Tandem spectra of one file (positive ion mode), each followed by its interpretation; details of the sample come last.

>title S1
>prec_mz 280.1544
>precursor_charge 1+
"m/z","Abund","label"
"280.154","1.00","C15H22NO4+ precursor"
"262.144","0.61","C15H20NO3+ (H2O lost)"
"191.071","0.61","C11H11O3+ (C4H11NO lost)"
"95.060","0.47",""
"84.081","0.44","C5H10N+ (C10H12O4 lost)"
"86.096","0.36","C5H12N+ (C10H10O4 lost)"
"70.066","0.23","C4H8N+"
"112.087","0.18",""
"234.149","0.17","C14H20NO2+ (CH2O2 lost)"
"216.951","0.16",""
"263.148","0.14",""
"149.024","0.12","C8H5O3+ (C7H17NO lost)"
"195.092","0.11",""
"192.074","0.11",""
"145.134","0.11",""
"72.081","0.11","C4H10N+"
"120.081","0.10","C8H10N+ (C7H12O4 lost)"
"238.085","0.10",""
"100.076","0.09","C5H10NO+ (C10H12O3 lost)"
"166.087","0.09","C9H12NO2+ (C6H10O2 lost)"
"188.145","0.09","C13H18N+ (C2H4O4 lost)"
"129.103","0.08",""
"235.145","0.08",""
"123.045","0.08","C7H7O2+ (C8H15NO2 lost)"
"121.065","0.08","C8H9O+ (C7H13NO3 lost)"
"216.779","0.08",""
"130.087","0.07","C6H12NO2+ (C9H10O2 lost)"
"139.977","0.07",""
ID: The ion is C15H22NO4+. Estimated probability 0.96. Eluted at 2.3 min.

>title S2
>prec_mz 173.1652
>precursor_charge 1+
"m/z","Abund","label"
"86.097","1.00","C5H12N+ (C4H9NO lost)"
"173.165","0.53","C9H21N2O+ precursor"
"156.138","0.36","C9H18NO+ (NH3 lost)"
"150.014","0.15",""
"128.107","0.11","C7H14NO+ (C2H7N lost)"
"132.903","0.10",""
"100.076","0.09","C5H10NO+ (C4H11N lost)"
"71.049","0.09","C4H7O+ (C5H14N2 lost)"
"144.081","0.08",""
"72.081","0.08","C4H10N+ (C5H11NO lost)"
"131.951","0.07",""
"87.044","0.07",""
"149.961","0.07",""
"149.941","0.07",""
"122.019","0.06",""
"109.101","0.06","C8H13+ (CH8N2O lost)"
"70.065","0.06","C4H8N+ (C5H13NO lost)"
"132.004","0.05",""
"157.142","0.05",""
"142.087","0.04",""
"67.055","0.04","C5H7+ (C4H14N2O lost)"
"83.930","0.04",""
"84.081","0.04",""
"69.070","0.04",""
"118.943","0.04",""
"85.945","0.03",""
"137.060","0.03",""
"95.086","0.03",""
ID: Likely formula C9H20N2O ([M+H]+, ion C9H21N2O+). Estimated probability 0.93. Eluted at 2.3 min.
Ranked candidates for C9H20N2O [M+H]+: 6% N-(5-aminopentyl)-2-methylpropanamide, CC(C)C(=O)NCCCCCN; 4% N-(5-aminopentyl)butanamide, CCCC(=O)NCCCCCN (in silico); 90% something else

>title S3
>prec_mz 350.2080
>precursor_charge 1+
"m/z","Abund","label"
"86.097","1.00","C5H12N+"
"120.081","0.98","C8H10N+"
"250.192","0.72","C14H24N3O+ (C4H4O3 lost)"
"350.208","0.58","C18H28N3O4+ precursor"
"103.123","0.54","C5H15N2+"
"220.097","0.17","C12H14NO3+ (C6H14N2O lost)"
"84.081","0.12","C5H10N+"
"251.195","0.11",""
"70.065","0.09","C4H8N+"
"121.084","0.07",""
"222.149","0.05","C13H20NO2+ (C5H8N2O2 lost)"
"332.197","0.05","C18H26N3O3+ (H2O lost)"
"233.165","0.04","C14H21N2O+ (C4H7NO3 lost)"
"116.071","0.04","C5H10NO2+"
"87.100","0.04",""
"130.087","0.04",""
"157.097","0.04",""
"143.118","0.04",""
"248.139","0.03",""
"101.023","0.03",""
"204.139","0.03",""
"202.087","0.03",""
"185.129","0.03",""
"104.126","0.02",""
"248.092","0.02",""
"263.139","0.02",""
"182.082","0.02",""
"69.070","0.02",""
ID: Likely formula C18H27N3O4 ([M+H]+, ion C18H28N3O4+). Estimated probability 0.99. Eluted at 2.2 min.
Ranked candidates for C18H27N3O4 [M+H]+: 25% NCCCCCNC(=O)C(Cc1ccccc1)NC(=O)CCC(=O)O (in silico); 75% something else

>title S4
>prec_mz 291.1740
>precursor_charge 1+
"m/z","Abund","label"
"132.084","1.00","C6H14NS+ (C7H13NO3 lost)"
"84.081","0.37","C5H10N+"
"291.173","0.16","C13H27N2O3S+ precursor"
"86.097","0.15","C5H12N+"
"133.088","0.08",""
"70.065","0.06","C4H8N+"
"72.081","0.05",""
"274.108","0.05",""
"177.067","0.03",""
"69.070","0.03",""
"246.197","0.03",""
"274.147","0.03","C13H24NO3S+ (NH3 lost)"
"275.140","0.03",""
"120.081","0.03","C8H10N+ (C5H17NO3S lost)"
"246.124","0.02",""
"116.071","0.02","C5H10NO2+ (C8H17NOS lost)"
"61.011","0.02","C2H5S+"
"149.071","0.02",""
"97.065","0.02",""
"144.081","0.02",""
"188.071","0.02",""
"247.201","0.02",""
"273.124","0.02",""
"84.045","0.02",""
"85.084","0.02",""
"134.080","0.02",""
"215.139","0.02","C10H19N2O3+ (C3H8S lost)"
"198.113","0.02","C10H16NO3+ (C3H11NS lost)"
ID: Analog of Met-Leu (CSCCC(N)C(=O)NC(CC(C)C)C(=O)O); mass difference +28.0313, +C2H4. Likely C13H26N2O3S, observed as [M+H]+. The formula is firmer than the structure. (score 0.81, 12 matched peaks). Eluted at 2.2 min.

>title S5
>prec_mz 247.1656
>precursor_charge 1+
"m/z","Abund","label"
"146.118","1.00","C7H16NO2+ (C4H7NO2 lost)"
"86.097","0.72","C5H12N+ (C6H11NO4 lost)"
"74.060","0.61","C3H8NO+ (C8H15NO3 lost)"
"187.145","0.25","C9H19N2O2+ (C2H4O2 lost)"
"247.165","0.16","C11H23N2O4+ precursor"
"124.087","0.11",""
"230.176","0.10",""
"212.165","0.10",""
"224.928","0.09",""
"56.050","0.08","C3H6N+ (C8H17NO4 lost)"
"84.044","0.08","C4H6NO+ (C7H17NO3 lost)"
"84.081","0.08","C5H10N+ (C6H13NO4 lost)"
"147.121","0.07",""
"99.044","0.07","C5H7O2+ (C6H16N2O2 lost)"
"98.060","0.07","C5H8NO+ (C6H15NO3 lost)"
"133.101","0.06","C10H13+ (CH10N2O4 lost)"
"183.121","0.06",""
"70.065","0.06","C4H8N+ (C7H15NO4 lost)"
"97.065","0.06","C6H9O+ (C5H14N2O3 lost)"
"192.136","0.06",""
"58.066","0.05","C3H8N+ (C8H15NO4 lost)"
"81.070","0.05","C6H9+ (C5H14N2O4 lost)"
"72.081","0.05","C4H10N+ (C7H13NO4 lost)"
"149.071","0.05","C8H9N2O+ (C3H14O3 lost)"
"195.138","0.05",""
"87.100","0.04",""
"188.148","0.04",""
"229.154","0.04","C11H21N2O3+ (H2O lost)"
ID: Likely formula C11H22N2O4 ([M+H]+, ion C11H23N2O4+). Likely class: Carboxylic acids and derivatives. Estimated probability 0.95. Eluted at 2.2 min.
Ranked candidates for C11H22N2O4 [M+H]+: 10% COC(=O)C(CC(C)C)NC(=O)C(N)C(C)O (in silico); 3% CCC(C)C(NC(=O)C(N)C(C)O)C(=O)OC (in silico); 87% something else

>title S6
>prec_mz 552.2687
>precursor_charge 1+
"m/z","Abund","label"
"70.065","1.00","C4H8N+"
"318.166","0.34","C13H24N3O6+"
"199.108","0.30","C9H15N2O3+"
"171.113","0.18","C8H15N2O2+"
"84.081","0.14","C5H10N+"
"207.113","0.14","C11H15N2O2+"
"72.081","0.14","C4H10N+"
"86.097","0.14","C5H12N+"
"120.081","0.10","C8H10N+"
"116.071","0.10","C5H10NO2+"
"203.103","0.09","C8H15N2O4+"
"221.113","0.09","C8H17N2O5+"
"282.145","0.09","C13H20N3O4+"
"300.156","0.09","C13H22N3O5+"
"129.102","0.08","C6H13N2O+"
"185.093","0.07","C8H13N2O3+"
"136.076","0.05","C8H10NO+"
"110.072","0.05","C5H8N3+"
"74.060","0.05","C3H8NO+"
"231.098","0.04","C9H15N2O5+"
"320.124","0.04","C15H18N3O5+"
"71.069","0.04",""
"162.092","0.04",""
"181.098","0.04",""
"87.055","0.04",""
"84.045","0.03",""
"235.108","0.03",""
"180.842","0.03",""
ID: Likely formula C25H37N5O9 ([M+H]+, ion C25H38N5O9+). Estimated probability 0.96. Eluted at 2.3 min.
Ranked candidates for C25H37N5O9 [M+H]+: 19% CC(O)C(NC(=O)C(NC(=O)C1CCCN1C(=O)C(Cc1ccccc1)NC(=O)C(N)CO)C(C)O)C(=O)O (in silico); 81% something else

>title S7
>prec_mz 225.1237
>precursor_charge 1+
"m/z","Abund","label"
"136.112","1.00","C9H14N+ (C2H3NO3 lost)"
"225.123","0.29","C11H17N2O3+ precursor"
"86.097","0.23","C5H12N+ (C6H5NO3 lost)"
"153.139","0.19","C9H17N2+ (C2O3 lost)"
"181.134","0.19","C10H17N2O+ (CO2 lost)"
"80.050","0.14","C5H6N+ (C6H11NO3 lost)"
"137.116","0.10",""
"134.097","0.09","C9H12N+ (C2H5NO3 lost)"
"152.034","0.08","C7H6NO3+ (C4H11N lost)"
"84.081","0.08","C5H10N+ (C6H7NO3 lost)"
"122.024","0.06","C6H4NO2+ (C5H13NO lost)"
"189.103","0.05","C11H13N2O+ (2 H2O lost)"
"69.070","0.05","C5H9+ (C6H8N2O3 lost)"
"162.091","0.05","C10H12NO+ (CH5NO2 lost)"
"164.107","0.04","C10H14NO+ (CH3NO2 lost)"
"163.123","0.03",""
"108.045","0.03",""
"140.035","0.03",""
"180.102","0.02",""
"182.137","0.02",""
"146.097","0.02",""
"154.142","0.02",""
"190.087","0.02",""
"208.097","0.02",""
"87.100","0.01",""
"120.081","0.01",""
"108.081","0.01",""
"135.100","0.01",""
ID: The ion is C11H17N2O3+. Estimated probability 0.98. Eluted at 2.2 min.

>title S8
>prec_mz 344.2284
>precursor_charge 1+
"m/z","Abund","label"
"89.060","1.00","C4H9O2+"
"133.086","0.71","C6H13O3+"
"187.108","0.41",""
"327.201","0.30","C14H31O8+ (NH3 lost)"
"72.081","0.24",""
"86.097","0.21",""
"177.112","0.13","C8H17O4+ (C6H17NO4 lost)"
"116.071","0.11",""
"215.103","0.10",""
"70.065","0.09",""
"84.081","0.08",""
"201.124","0.05",""
"142.087","0.05",""
"328.205","0.05",""
"127.087","0.04",""
"169.097","0.04",""
"132.102","0.04",""
"134.089","0.04",""
"226.119","0.04",""
"185.165","0.04",""
"121.065","0.04",""
"90.063","0.04",""
"110.072","0.03",""
"179.070","0.03",""
"87.044","0.03",""
"239.149","0.03",""
"187.144","0.03",""
"283.176","0.03",""
ID: The ion is C14H34NO8+. Estimated probability 1.00. Eluted at 2.2 min.

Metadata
Organism or sample type: Homo sapiens
MS platform: Q Exactive
Preparation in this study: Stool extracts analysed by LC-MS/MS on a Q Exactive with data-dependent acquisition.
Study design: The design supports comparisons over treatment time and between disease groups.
Sample metadata: time: week 2; clinical group: Crohn's disease; material: feces
Study: Untargeted Metabolomics Samples UCSD
MassIVE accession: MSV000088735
